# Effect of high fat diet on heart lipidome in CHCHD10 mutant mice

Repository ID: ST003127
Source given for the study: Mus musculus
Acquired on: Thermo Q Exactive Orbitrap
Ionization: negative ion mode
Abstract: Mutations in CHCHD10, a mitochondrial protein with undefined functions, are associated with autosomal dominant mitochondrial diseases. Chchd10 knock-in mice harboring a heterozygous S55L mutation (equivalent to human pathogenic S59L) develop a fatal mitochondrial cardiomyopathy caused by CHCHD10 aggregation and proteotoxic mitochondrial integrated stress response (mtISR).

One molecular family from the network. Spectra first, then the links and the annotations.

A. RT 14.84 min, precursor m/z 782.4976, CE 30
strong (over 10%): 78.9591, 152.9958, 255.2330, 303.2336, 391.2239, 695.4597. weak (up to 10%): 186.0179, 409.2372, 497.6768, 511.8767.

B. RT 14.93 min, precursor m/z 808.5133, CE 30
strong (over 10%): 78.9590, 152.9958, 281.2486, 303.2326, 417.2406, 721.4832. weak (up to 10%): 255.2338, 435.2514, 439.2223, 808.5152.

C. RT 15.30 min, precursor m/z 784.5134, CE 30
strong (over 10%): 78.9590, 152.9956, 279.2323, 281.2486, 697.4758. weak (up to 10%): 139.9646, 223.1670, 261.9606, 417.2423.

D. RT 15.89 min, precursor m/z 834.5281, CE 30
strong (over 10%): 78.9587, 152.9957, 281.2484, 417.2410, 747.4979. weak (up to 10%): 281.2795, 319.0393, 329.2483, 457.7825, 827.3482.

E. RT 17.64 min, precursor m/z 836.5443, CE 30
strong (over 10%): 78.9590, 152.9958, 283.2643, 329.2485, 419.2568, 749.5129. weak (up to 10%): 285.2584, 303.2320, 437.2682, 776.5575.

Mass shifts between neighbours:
D = B +C2H2 (26.0148)
D = C +C4H2 (50.0147)
E = D +H2 (2.0162)
B = A +C2H2 (26.0157)

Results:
D: Lipid: PS 18:1_22:5 (C46H78NO10P, [M-H]-). Chain lengths come from the fragments; sn-positions and double-bond positions are open.
B: Main product ions: 435.2514 C21H40O7P-, 417.2406 C21H38O6P-, 303.2326 C20H31O2-, 281.2486 C18H33O2-, 152.9958 C3H6O5P-, 78.9590 O3P-. Level 3: PS 18:1_20:4 | C44H76NO10P | [M-H]-. Chain lengths come from the fragments; sn-positions and double-bond positions are open.
C: Main product ions: 281.2486 C18H33O2-, 279.2323 C18H31O2-, 152.9956 C3H6O5P-. Ion C42H75NO10P-, likely [M-H]- of C42H76NO10P; structure open. Class: Glycerophospholipids. Confidence 0.97.
E: [M-H]- of PS 18:0_22:5, C46H80NO10P (rule-based lipid annotation). Double-bond positions are not determined.
A: The ion is C42H73NO10P-. Class: Glycerophospholipids.
